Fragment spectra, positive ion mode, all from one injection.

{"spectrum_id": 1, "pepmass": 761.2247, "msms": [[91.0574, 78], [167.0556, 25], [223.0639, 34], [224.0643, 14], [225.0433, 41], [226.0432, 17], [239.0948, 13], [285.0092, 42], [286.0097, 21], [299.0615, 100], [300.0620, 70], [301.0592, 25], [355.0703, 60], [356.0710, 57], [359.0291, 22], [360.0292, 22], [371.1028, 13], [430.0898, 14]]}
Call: Unassigned. Elutes at 781 s.

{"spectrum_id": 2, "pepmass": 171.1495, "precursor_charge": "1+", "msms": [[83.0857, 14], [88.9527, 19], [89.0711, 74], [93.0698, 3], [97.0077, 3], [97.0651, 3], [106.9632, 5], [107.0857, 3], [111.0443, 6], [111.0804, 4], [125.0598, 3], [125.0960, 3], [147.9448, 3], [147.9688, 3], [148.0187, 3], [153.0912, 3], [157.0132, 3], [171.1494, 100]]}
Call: C9H19N2O+; most likely C9H18N2O as [M+H]+. No structure assigned. Elutes at 812 s.
Peaks:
- 83.0857: C6H11+
- 89.0711: C3H9N2O+
- 93.0698: C7H9+
- 97.0651: C6H9O+
- 107.0857: C8H11+
- 111.0804: C7H11O+
- 125.0960: C8H13O+
- 171.1494: C9H19N2O+ (precursor)

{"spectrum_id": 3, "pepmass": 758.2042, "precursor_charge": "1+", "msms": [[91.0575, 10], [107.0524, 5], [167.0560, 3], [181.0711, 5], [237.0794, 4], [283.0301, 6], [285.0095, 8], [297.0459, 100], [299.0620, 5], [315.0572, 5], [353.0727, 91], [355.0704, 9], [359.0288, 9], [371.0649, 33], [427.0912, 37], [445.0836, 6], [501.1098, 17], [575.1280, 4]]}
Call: Not annotated. Elutes at 751 s.

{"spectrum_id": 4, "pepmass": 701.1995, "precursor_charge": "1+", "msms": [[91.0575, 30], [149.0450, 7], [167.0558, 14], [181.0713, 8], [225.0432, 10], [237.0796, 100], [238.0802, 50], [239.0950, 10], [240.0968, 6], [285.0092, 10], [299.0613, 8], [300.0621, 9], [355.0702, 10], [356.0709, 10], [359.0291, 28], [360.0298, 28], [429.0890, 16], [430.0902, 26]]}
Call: Formula only (level 4): ion C31H36F3N2O11S+; adduct uncertain. Elutes at 747 s.
Peaks:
- 91.0575: C4H11S+
- 149.0450: C5H9O5+
- 167.0558: C5H11O6+
- 181.0713: C6H13O6+
- 225.0432: C7H13O6S+
- 237.0796: C9H17O5S+
- 239.0950: C9H19O5S+
- 430.0902: C22H15F3NO5+

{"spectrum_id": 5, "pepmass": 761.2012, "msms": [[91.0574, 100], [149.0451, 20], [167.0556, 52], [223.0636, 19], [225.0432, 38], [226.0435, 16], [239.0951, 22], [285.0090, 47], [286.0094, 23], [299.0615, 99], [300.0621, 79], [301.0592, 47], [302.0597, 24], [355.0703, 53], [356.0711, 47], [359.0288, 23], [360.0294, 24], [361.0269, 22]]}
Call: Not annotated. Elutes at 776 s.

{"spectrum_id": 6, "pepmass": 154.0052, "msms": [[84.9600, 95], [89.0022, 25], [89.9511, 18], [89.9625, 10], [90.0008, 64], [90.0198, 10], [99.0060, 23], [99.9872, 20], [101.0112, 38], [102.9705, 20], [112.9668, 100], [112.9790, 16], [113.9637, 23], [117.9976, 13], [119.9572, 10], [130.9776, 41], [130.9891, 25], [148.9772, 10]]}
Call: Unassigned. Elutes at 791 s.

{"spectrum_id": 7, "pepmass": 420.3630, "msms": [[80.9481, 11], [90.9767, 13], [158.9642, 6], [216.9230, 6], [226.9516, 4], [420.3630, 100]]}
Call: Not annotated. Elutes at 784 s.

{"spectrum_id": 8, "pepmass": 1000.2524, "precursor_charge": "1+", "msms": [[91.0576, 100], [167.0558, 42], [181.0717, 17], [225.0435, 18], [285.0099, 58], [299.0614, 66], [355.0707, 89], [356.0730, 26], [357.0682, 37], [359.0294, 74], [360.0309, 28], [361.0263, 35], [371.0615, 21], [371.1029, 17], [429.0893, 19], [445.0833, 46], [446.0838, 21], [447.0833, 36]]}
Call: No confident match or formula. Elutes at 782 s.

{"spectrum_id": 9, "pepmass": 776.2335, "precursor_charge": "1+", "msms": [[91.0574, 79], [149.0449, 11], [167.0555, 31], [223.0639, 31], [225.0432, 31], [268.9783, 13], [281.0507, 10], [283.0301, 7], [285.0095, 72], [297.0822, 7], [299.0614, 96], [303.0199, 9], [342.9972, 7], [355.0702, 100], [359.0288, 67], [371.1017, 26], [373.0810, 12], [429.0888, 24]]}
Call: Unknown. Elutes at 756 s.

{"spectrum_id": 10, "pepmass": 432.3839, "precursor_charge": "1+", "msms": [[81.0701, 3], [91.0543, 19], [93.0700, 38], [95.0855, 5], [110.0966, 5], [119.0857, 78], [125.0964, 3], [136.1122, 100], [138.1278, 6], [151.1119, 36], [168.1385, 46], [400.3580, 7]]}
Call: C28H50NO2+; most likely C28H49NO2 as [M+H]+. No structure assigned. Elutes at 734 s.
Peaks:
- 91.0543: C7H7+
- 93.0700: C7H9+
- 95.0855: C7H11+
- 110.0966: C7H12N+
- 119.0857: C9H11+
- 136.1122: C9H14N+
- 138.1278: C9H16N+
- 151.1119: C10H15O+
- 168.1385: C10H18NO+
- 400.3580: C27H46NO+

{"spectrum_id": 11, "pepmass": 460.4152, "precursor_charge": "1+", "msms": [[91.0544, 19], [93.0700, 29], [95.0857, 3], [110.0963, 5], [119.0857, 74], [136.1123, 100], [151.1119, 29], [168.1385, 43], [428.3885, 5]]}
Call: The ion is C30H54NO2+. Elutes at 780 s.
Peaks:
- 91.0544: C7H7+
- 93.0700: C7H9+
- 110.0963: C7H12N+
- 119.0857: C9H11+
- 136.1123: C9H14N+
- 151.1119: C10H15O+
- 168.1385: C10H18NO+
- 428.3885: C29H50NO+

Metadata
Species named by the depositors: Coral reef
Study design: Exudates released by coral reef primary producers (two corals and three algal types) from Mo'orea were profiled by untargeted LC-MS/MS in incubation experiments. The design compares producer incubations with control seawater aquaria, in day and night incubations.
Setting: coral reef, Mo'orea (mesocosm incubation)
Material: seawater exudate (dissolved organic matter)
Data set: IIN - Coral Reef Metabolites Moorea
